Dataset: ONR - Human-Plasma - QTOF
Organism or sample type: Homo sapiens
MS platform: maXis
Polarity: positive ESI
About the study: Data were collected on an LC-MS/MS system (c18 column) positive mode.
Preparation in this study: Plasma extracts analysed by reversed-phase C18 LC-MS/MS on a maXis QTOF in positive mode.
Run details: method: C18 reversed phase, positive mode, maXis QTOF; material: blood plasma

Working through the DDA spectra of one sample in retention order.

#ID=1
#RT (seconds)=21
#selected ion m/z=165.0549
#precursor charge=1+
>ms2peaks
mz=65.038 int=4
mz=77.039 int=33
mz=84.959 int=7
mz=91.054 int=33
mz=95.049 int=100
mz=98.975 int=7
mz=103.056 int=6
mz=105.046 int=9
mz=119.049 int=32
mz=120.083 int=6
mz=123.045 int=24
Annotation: Ion formula C9H9O3+; adduct and structure open.
Peak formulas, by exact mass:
  m/z 65.038 C5H5+ (C4H4O3 lost)
  m/z 77.039 C6H5+ (C3H4O3 lost)
  m/z 91.054 C7H7+ (C2H2O3 lost)
  m/z 95.049 C6H7O+ (C3H2O2 lost)
  m/z 119.049 C8H7O+ (CH2O2 lost)
  m/z 123.045 C7H7O2+ (C2H2O lost)

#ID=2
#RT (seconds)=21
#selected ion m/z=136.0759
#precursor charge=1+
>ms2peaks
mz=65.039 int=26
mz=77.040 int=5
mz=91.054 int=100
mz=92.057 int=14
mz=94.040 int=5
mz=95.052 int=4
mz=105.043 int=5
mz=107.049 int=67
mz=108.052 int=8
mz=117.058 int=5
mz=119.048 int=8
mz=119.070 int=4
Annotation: Ion formula C8H10NO+; adduct and structure open. May be an in-source fragment.
Peak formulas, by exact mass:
  m/z 65.039 C5H5+ (C3H5NO lost)
  m/z 91.054 C7H7+ (CH3NO lost)
  m/z 107.049 C7H7O+ (CH3N lost)

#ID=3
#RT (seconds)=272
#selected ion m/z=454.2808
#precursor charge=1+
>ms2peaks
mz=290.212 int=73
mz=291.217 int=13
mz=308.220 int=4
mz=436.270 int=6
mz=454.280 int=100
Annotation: C24H40NO7+; most likely C24H39NO7 as [M+H]+. No structure assigned.
Peak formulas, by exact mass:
  m/z 290.212 C18H28NO2+ (C6H12O5 lost)
  m/z 308.220 C18H30NO3+ (C6H10O4 lost)
  m/z 436.270 C24H38NO6+ (H2O lost)
  m/z 454.280 C24H40NO7+ precursor

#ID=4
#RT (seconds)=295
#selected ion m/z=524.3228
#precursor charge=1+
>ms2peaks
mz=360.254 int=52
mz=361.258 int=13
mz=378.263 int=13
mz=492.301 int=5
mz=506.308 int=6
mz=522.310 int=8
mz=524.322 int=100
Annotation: Ion formula C28H46NO8+; adduct and structure open.
Peak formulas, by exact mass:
  m/z 360.254 C22H34NO3+ (C6H12O5 lost)
  m/z 378.263 C22H36NO4+ (C6H10O4 lost)
  m/z 506.308 C28H44NO7+ (H2O lost)
  m/z 524.322 C28H46NO8+ precursor

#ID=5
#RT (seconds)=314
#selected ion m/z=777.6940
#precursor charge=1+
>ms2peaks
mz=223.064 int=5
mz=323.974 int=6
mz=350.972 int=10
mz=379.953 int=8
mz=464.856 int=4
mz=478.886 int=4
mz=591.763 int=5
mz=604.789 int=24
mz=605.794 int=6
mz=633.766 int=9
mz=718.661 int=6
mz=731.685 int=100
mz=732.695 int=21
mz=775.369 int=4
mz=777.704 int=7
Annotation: Ion formula C47H94NaO6+; adduct and structure open. Likely class: Carboxylic acids and derivatives.
Peak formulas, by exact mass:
  m/z 731.685 C46H92NaO4+ (CH2O2 lost)

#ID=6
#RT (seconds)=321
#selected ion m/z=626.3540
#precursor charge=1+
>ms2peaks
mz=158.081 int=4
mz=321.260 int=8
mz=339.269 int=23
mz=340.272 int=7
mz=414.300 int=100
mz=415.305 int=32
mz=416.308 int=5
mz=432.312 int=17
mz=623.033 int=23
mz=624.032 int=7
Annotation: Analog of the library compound (CC(CCC(=O)O)C1CCC2C3CCC4CC(OC5OC(C(=O)O)C(O)C(O)C5O)CCC4(C)C3CC(O)C12C); mass difference +57.0215, +C2H3NO. That gives C32H51NO11 ([M+H]+). The scaffold is a hypothesis.
Peak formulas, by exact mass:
  m/z 339.269 C24H35O+
  m/z 414.300 C26H40NO3+

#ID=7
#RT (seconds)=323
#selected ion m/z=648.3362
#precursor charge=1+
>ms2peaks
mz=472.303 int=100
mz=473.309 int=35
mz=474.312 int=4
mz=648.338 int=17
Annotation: C32H51NNaO11+; most likely C32H51NO11 as [M+Na]+. No structure assigned. Likely class: Steroids and steroid derivatives.
Peak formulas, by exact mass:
  m/z 472.303 C26H43NNaO5+ (C6H8O6 lost)
  m/z 648.338 C32H51NNaO11+ precursor
Chance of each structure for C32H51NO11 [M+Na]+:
  0.14 Glycochenodeoxycholic acid 3-glucuronide, CC(CCC(=O)NCC(=O)O)C1CCC2C3C(O)CC4CC(OC5OC(C(=O)O)C(O)C(O)C5O)CCC4(C)C3CCC12C
  0.10 CC(CCC(=O)NCC(=O)O)C1CCC2C3CCC4CC(OC5OC(C(=O)O)C(O)C(O)C5O)CCC4(C)C3CC(O)C12C (in silico)
  0.76 not listed

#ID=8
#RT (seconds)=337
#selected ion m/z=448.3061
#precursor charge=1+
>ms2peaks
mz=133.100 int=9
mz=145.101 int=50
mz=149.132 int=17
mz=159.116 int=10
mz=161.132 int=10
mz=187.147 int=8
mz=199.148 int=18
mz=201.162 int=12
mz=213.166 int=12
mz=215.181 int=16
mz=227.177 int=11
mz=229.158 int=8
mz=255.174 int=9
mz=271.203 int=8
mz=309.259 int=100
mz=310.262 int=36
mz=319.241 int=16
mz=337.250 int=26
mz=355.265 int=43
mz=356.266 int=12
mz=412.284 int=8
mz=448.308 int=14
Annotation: Ion formula C26H42NO5+; adduct and structure open. Likely class: Steroids and steroid derivatives.
Peak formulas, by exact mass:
  m/z 133.100 C10H13+
  m/z 145.101 C11H13+
  m/z 149.132 C11H17+
  m/z 159.116 C12H15+
  m/z 161.132 C12H17+
  m/z 187.147 C14H19+
  m/z 199.148 C15H19+
  m/z 229.158 C16H21O+
  m/z 255.174 C18H23O+ (C8H19NO4 lost)
  m/z 309.259 C23H33+ (C3H9NO5 lost)
  m/z 319.241 C24H31+ (C2H11NO5 lost)
  m/z 412.284 C26H38NO3+ (2 H2O lost)
  m/z 448.308 C26H42NO5+ precursor

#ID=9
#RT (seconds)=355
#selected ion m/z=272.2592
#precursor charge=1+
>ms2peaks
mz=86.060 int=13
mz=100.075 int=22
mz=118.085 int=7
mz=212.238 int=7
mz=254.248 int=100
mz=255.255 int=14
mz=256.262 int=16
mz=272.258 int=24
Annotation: C16H34NO2+; most likely C16H33NO2 as [M+H]+. No structure assigned.
Peak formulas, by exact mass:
  m/z 86.060 C4H8NO+ (C12H26O lost)
  m/z 100.075 C5H10NO+ (C11H24O lost)
  m/z 118.085 C5H12NO2+ (C11H22 lost)
  m/z 212.238 C14H30N+ (C2H4O2 lost)
  m/z 254.248 C16H32NO+ (H2O lost)
  m/z 272.258 C16H34NO2+ precursor
Chance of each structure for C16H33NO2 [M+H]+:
  0.11 CCCCCCCCCCCCN1CCOC(O)C1 (in silico)
  0.89 not listed

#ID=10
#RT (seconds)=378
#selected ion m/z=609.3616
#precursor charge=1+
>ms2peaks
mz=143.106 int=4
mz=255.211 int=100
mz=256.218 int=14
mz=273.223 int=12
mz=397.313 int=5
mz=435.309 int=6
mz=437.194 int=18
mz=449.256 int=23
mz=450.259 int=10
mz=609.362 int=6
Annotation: C33H53O10+; most likely C33H52O10 as [M+H]+. No structure assigned.
Peak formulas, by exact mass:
  m/z 143.106 C8H15O2+
  m/z 255.211 C19H27+
  m/z 256.218 C19H28+•
  m/z 435.309 C26H43O5+ (C7H10O5 lost)
  m/z 449.256 C25H37O7+ (C8H16O3 lost)
  m/z 609.362 C33H53O10+ precursor

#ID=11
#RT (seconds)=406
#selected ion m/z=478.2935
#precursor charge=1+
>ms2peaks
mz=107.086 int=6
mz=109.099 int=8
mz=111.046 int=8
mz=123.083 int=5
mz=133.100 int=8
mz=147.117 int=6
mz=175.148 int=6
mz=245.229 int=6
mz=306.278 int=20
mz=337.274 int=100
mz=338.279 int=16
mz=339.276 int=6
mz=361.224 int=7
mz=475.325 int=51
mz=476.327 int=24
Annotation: lysophosphatidylethanolamine; LPE 18:2; C23H44NO7P; [M+H]+.
Peak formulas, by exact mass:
  m/z 107.086 C8H11+
  m/z 147.117 C11H15+
  m/z 175.148 C13H19+
  m/z 306.278 C20H36NO+ (C3H9O6P lost)
  m/z 337.274 C21H37O3+ (C2H8NO4P lost)

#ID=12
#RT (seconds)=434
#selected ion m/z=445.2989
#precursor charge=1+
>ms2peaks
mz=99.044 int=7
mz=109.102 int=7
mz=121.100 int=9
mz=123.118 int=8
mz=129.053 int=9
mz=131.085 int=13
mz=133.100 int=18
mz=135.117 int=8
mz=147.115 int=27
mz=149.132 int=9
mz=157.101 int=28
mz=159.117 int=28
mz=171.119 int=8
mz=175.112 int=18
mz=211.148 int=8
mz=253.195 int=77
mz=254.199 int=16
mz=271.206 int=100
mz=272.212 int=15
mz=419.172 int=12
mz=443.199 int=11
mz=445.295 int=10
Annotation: C27H41O5+; most likely C27H40O5 as [M+H]+. No structure assigned.
Peak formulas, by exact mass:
  m/z 99.044 C5H7O2+
  m/z 121.100 C9H13+
  m/z 131.085 C10H11+
  m/z 133.100 C10H13+
  m/z 135.117 C10H15+
  m/z 149.132 C11H17+
  m/z 157.101 C12H13+
  m/z 159.117 C12H15+
  m/z 175.112 C12H15O+
  m/z 211.148 C16H19+
  m/z 253.195 C19H25+ (C8H16O5 lost)
  m/z 271.206 C19H27O+ (C8H14O4 lost)
  m/z 272.212 C19H28O+•
  m/z 445.295 C27H41O5+ precursor

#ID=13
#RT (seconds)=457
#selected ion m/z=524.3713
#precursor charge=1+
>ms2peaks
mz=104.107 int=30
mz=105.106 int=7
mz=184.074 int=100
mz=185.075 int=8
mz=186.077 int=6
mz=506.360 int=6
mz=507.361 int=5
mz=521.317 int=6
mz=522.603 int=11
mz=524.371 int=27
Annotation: Lipid: LPC 18:0 (C26H54NO7P, [M+H]+).
Peak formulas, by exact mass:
  m/z 104.107 C5H14NO+
  m/z 184.074 C5H15NO4P+
  m/z 506.360 C26H53NO6P+ (H2O lost)
  m/z 524.371 C26H55NO7P+ precursor

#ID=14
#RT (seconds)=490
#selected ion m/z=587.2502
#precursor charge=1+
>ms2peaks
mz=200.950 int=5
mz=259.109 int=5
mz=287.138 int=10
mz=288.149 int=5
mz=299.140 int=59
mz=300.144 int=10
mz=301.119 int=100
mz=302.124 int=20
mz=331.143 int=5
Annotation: C32H35N4O7+; most likely C32H34N4O7 as [M+H]+. No structure assigned. Likely class: Tetrapyrroles and derivatives.
Peak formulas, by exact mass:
  m/z 259.109 C14H15N2O3+
  m/z 287.138 C16H19N2O3+
  m/z 288.149 C19H18N3+
  m/z 299.140 C17H19N2O3+
  m/z 301.119 C16H17N2O4+
  m/z 331.143 C21H19N2O2+

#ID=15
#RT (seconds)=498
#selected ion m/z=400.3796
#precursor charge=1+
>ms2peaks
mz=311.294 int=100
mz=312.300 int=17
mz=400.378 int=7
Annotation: Ion formula C24H50NO3+; adduct and structure open.
Peak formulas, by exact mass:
  m/z 311.294 C20H39O2+ (C4H11NO lost)
  m/z 400.378 C24H50NO3+ precursor

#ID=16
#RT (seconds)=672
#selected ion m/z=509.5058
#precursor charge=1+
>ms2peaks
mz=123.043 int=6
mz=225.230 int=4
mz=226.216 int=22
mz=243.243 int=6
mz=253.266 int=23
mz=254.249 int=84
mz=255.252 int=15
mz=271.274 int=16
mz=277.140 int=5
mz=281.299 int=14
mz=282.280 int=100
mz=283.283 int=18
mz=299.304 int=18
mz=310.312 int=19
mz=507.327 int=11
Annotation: C32H65N2O2+; most likely C32H64N2O2 as [M+H]+. No structure assigned. Likely class: Fatty Acyls.
Peak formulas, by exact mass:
  m/z 226.216 C14H28NO+
  m/z 243.243 C14H31N2O+
  m/z 254.249 C16H32NO+
  m/z 271.274 C16H35N2O+
  m/z 282.280 C18H36NO+
  m/z 299.304 C18H39N2O+
  m/z 310.312 C20H40NO+ (C12H25NO lost)
Chance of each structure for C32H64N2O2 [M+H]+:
  0.50 N-[2-(tetradecanoylamino)ethyl]hexadecanamide, CCCCCCCCCCCCCCCC(=O)NCCNC(=O)CCCCCCCCCCCCC
  0.50 not listed

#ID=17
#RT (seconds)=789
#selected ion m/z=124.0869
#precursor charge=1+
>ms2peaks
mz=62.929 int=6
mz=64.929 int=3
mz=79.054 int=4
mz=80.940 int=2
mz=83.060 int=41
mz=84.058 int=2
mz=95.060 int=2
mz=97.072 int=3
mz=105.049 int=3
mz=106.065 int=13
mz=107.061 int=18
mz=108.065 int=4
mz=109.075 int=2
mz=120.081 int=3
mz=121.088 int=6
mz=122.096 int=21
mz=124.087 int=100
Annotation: Ion formula C6H10N3+; adduct and structure open. Likely class: Diazines.
Peak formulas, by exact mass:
  m/z 83.060 C4H7N2+ (C2H3N lost)
  m/z 95.060 C5H7N2+ (CH3N lost)
  m/z 107.061 C6H7N2+ (NH3 lost)
  m/z 124.087 C6H10N3+ precursor
